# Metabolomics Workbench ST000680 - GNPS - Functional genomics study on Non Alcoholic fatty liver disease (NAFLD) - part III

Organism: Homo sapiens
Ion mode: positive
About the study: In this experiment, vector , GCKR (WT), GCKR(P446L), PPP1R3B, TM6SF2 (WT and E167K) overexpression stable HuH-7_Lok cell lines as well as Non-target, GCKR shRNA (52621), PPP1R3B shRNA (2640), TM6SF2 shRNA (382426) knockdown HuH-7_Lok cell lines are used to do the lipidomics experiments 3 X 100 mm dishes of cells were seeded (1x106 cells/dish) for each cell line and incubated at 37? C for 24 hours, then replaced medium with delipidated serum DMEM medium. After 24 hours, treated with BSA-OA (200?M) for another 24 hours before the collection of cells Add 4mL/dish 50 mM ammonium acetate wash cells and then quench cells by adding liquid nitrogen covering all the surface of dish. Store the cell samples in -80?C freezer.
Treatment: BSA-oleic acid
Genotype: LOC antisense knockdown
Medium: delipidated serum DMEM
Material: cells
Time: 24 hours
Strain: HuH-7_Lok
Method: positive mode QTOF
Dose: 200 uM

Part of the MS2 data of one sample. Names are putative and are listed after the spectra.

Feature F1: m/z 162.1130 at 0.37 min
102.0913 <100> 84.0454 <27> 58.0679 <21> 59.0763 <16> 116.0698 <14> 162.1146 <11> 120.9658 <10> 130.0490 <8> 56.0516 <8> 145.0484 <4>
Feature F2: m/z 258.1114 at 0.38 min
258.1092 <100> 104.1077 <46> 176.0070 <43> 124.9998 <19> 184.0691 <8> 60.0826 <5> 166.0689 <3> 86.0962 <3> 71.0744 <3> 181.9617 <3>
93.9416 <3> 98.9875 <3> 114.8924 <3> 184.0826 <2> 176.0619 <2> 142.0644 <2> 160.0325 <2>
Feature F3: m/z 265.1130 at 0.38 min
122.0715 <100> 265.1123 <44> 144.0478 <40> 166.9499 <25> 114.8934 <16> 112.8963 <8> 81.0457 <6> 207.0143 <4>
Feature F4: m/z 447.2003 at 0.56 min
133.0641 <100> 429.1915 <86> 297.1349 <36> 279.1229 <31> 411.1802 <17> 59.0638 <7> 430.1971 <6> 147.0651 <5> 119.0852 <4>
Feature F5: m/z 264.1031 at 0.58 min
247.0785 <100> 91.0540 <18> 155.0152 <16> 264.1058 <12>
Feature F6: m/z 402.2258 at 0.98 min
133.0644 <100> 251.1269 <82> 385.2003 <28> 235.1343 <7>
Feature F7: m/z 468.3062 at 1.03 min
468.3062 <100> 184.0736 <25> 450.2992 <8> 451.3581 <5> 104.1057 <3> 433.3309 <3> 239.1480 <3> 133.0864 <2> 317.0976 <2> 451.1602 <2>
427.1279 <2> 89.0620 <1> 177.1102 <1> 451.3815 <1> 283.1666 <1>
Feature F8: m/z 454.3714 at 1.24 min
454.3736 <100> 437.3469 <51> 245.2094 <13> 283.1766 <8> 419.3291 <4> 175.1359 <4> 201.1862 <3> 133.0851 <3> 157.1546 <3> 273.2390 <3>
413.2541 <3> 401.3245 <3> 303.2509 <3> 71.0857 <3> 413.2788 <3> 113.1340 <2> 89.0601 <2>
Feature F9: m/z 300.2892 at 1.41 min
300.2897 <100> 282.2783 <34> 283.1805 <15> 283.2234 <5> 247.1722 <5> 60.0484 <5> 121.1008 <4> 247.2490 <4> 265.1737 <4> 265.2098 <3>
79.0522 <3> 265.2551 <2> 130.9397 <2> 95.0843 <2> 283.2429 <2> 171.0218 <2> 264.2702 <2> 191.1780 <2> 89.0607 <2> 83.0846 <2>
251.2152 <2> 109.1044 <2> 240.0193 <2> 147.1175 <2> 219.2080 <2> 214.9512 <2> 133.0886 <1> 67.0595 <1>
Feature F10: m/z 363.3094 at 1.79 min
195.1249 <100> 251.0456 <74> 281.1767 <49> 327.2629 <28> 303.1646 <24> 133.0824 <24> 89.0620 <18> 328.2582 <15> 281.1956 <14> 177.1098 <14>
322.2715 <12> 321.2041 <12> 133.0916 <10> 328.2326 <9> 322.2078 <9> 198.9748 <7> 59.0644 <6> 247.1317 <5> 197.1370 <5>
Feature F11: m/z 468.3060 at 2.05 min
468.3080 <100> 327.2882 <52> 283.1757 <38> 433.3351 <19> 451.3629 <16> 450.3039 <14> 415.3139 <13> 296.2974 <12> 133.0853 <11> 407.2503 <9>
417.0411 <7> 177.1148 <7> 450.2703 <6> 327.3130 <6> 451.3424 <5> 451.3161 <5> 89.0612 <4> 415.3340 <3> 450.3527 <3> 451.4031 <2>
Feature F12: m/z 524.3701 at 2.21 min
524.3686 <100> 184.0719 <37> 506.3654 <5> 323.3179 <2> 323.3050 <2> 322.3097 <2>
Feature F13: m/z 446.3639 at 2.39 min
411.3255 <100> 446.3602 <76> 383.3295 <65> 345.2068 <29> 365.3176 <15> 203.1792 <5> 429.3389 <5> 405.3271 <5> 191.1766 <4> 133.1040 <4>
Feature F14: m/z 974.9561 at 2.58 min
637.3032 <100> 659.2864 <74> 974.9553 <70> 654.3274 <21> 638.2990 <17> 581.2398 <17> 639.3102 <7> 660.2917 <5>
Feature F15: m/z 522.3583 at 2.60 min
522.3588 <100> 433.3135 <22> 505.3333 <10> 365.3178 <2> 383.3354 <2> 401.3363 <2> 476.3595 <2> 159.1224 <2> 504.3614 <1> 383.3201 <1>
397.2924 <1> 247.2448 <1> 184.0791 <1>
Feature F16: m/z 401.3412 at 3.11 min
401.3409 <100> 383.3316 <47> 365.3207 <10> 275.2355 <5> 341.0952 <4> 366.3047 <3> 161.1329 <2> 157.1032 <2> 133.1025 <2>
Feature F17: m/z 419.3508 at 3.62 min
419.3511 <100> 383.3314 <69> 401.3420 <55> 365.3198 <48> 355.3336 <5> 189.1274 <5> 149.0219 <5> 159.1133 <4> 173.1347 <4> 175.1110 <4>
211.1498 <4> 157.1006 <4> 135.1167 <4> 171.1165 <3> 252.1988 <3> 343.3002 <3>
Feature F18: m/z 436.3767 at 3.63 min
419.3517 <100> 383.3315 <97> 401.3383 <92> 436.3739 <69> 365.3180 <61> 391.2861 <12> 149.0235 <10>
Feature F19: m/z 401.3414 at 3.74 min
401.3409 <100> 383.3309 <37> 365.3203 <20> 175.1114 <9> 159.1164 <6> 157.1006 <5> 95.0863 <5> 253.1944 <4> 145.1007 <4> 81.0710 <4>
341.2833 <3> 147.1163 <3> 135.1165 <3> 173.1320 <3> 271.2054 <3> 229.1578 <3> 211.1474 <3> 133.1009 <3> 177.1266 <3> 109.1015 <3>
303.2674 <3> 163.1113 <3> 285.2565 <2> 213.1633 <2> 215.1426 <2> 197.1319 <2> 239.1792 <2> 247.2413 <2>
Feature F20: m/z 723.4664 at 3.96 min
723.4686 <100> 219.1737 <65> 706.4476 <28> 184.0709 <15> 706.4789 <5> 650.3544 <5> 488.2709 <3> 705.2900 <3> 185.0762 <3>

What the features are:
F1 (162.1130): Composition C7H16NO3+; not identified further.
Peaks: 102.0913 C5H12NO+; 116.0698 C5H10NO2+
F2 (258.1114): Composition C8H21NO6P+; not identified further. Class: Glycerophospholipids.
Peaks: 86.0962 C5H12N+; 104.1077 C5H14NO+; 124.9998 C2H6O4P+; 258.1092 precursor
F3 (265.1130): Composition C12H17N4OS+; not identified further. Class: Diazines.
Peaks: 122.0715 C6H8N3+; 144.0478 C6H10NOS+; 265.1123 precursor
F4 (447.2003): C24H31O8+; most likely C24H30O8 as [M+H]+. No structure assigned.
Peaks: 119.0852 C9H11+; 133.0641 C9H9O+; 147.0651 C6H11O4+; 279.1229 C15H19O5+; 411.1802 C24H27O6+; 429.1915 C24H29O7+
F5 (264.1031): Composition C14H18NO2S+; not identified further. Class: Benzene and substituted derivatives.
Peaks: 91.0540 C7H7+; 155.0152 C7H7O2S+; 247.0785 C14H15O2S+; 264.1058 precursor
F6 (402.2258): Best ion formula, uncertain: C23H32NO5+.
Peaks: 133.0644 C9H9O+; 251.1269 C14H19O4+; 385.2003 C23H29O5+
F7 (468.3062): Level 3: LPC 14:0 | C22H46NO7P | [M+H]+.
Peaks: 133.0864 C6H13O3+; 184.0736 C5H15NO4P+; 283.1666 C12H28O5P+; 450.2992 C22H45NO6P+; 468.3062 precursor
F8 (454.3714): C23H52NO7+; most likely C23H48O7 as [M+NH4]+. No structure assigned. Class: Organooxygen compounds.
Peaks: 71.0857 C5H11+; 89.0601 C4H9O2+; 133.0851 C6H13O3+; 283.1766 C12H27O7+; 401.3245 C23H45O5+; 437.3469 C23H49O7+; 454.3736 precursor
Possible structures for C23H48O7 [M+NH4]+ (probability): CCCCCCCCCCCOCCOCCOCCOCCOCCOCCO 38%; CCCCCCCCCCOCCOCCOCCOCCOCCOCCOC 19%; other 43%
F9 (300.2892): Composition C18H38NO2+; not identified further.
Peaks: 83.0846 C6H11+; 121.1008 C9H13+; 147.1175 C11H15+; 282.2783 C18H36NO+; 300.2897 precursor
F10 (363.3094): Unknown.
F11 (468.3060): [M+H]+ of LPE 17:0, C22H46NO7P (rule-based lipid annotation). The spectrum gives chain length, not branching or attachment site.
Peaks: 133.0853 C6H13O3+; 177.1148 C11H15NO+•; 327.2882 C20H39O3+; 468.3080 precursor
F12 (524.3701): C26H54NO7P, seen as [M+H]+: LPC 18:0. Class: lysophosphatidylcholine.
Peaks: 184.0719 C9H12O4+•; 524.3686 precursor
F13 (446.3639): C28H48NO3+; most likely C28H44O3 as [M+NH4]+. No structure assigned.
Peaks: 203.1792 C15H23+; 383.3295 C27H43O+; 411.3255 C28H43O2+; 446.3602 precursor
Possible structures for C28H44O3 [M+NH4]+ (probability): CC1CCC2(C(=O)O)CCC3C(=CCC4C3(C)CCC3C(C)(C)C(O)CCC34C)C2C1 33%; CC1CCCC2(C(=O)O)CCC3C(=CCC4C3(C)CCC3C(C)(C)C(O)CCC34C)C12 14%; C=C(C)C1CCC2(C(=O)O)CCC3C(CCC4C3CCC3C(C)(C)C(O)CCC43C)C12 4%; CC1C(O)CCC2(C)C1CCC1(C)C3CCC4(C(=O)O)CCC(C)(C)CC4C3=CCC12 4%; other 45%
F14 (974.9561): No annotation.
F15 (522.3583): Composition C30H52NO4S+; not identified further. Class: Steroids and steroid derivatives.
Peaks: 184.0791 C9H14NOS+; 383.3354 C24H47OS+; 397.2924 C27H41S+; 433.3135 C27H45O2S+; 505.3333 C30H49O4S+; 522.3588 precursor
F16 (401.3412): C27H45O2+; most likely C27H44O2 as [M+H]+. No structure assigned. Class: Steroids and steroid derivatives.
Peaks: 161.1329 C12H17+; 275.2355 C19H31O+; 365.3207 C27H41+; 383.3316 C27H43O+; 401.3409 precursor
Possible structures for C27H44O2 [M+H]+ (probability): alfacalcidol, C=C1C(=CC=C2CCCC3(C)C2CCC3C(C)CCCC(C)C)CC(O)CC1O 27%; cholesta-5,7-dien-3beta,25-diol, CC(CCCC(C)(C)O)C1CCC2C3=CC=C4CC(O)CCC4(C)C3CCC21C 8%; Colestolone, CC(C)CCCC(C)C1CC(=O)C2=C3CCC4CC(O)CCC4(C)C3CCC21C 7%; other 58%
F17 (419.3508): Composition C27H47O3+; not identified further. Class: Steroids and steroid derivatives.
Peaks: 135.1167 C10H15+; 157.1006 C12H13+; 171.1165 C13H15+; 175.1110 C12H15O+; 189.1274 C13H17O+; 343.3002 C24H39O+; 355.3336 C26H43+; 365.3198 C27H41+; 383.3314 C27H43O+; 401.3420 C27H45O2+; 419.3511 precursor
F18 (436.3767): [M+NH4]+ of cholestan-6-oxo-3,5-diol (LMST01010126) (C27H46O3); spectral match. CC(C)CCCC(C)C1CCC2C3CC(=O)C4(O)CC(O)CCC4(C)C3CCC12C. (Lipids and lipid-like molecules / Steroids and steroid derivatives).
Peaks: 365.3180 C27H41+; 383.3315 C27H43O+; 419.3517 C27H47O3+; 436.3739 precursor
F19 (401.3414): C27H45O2+; most likely C27H44O2 as [M+H]+. No structure assigned. Class: Steroids and steroid derivatives.
Peaks: 95.0863 C7H11+; 109.1015 C8H13+; 133.1009 C10H13+; 135.1165 C10H15+; 145.1007 C11H13+; 147.1163 C11H15+; 157.1006 C12H13+; 159.1164 C12H15+; 163.1113 C11H15O+; 173.1320 C13H17+; 175.1114 C12H15O+; 177.1266 C12H17O+; 197.1319 C15H17+; 211.1474 C16H19+; 213.1633 C16H21+; 215.1426 C15H19O+; 229.1578 C16H21O+; 247.2413 C18H31+; 271.2054 C19H27O+; 285.2565 C21H33+; 303.2674 C21H35O+; 341.2833 C24H37O+; 365.3203 C27H41+; 383.3309 C27H43O+; 401.3409 precursor
Possible structures for C27H44O2 [M+H]+ (probability): 7-Oxocholesterol, CC(C)CCCC(C)C1CCC2C3C(=O)C=C4CC(O)CCC4(C)C3CCC12C 24%; 7-Dehydrocholesterol 5,6-oxide, CC(C)CCCC(C)C1CCC2C3=CC4OC45CC(O)CCC5(C)C3CCC21C 15%; CC1=C(C=CC2=CCCC3(C)C2CCC3C(C)CCCC(C)C)CC(O)CC1O 14%; CC(C)CCCC(C)C1CCC2C3C(=O)C4OC45CCCCC5(C)C3CCC12C 9%; other 38%
F20 (723.4664): Not annotated.
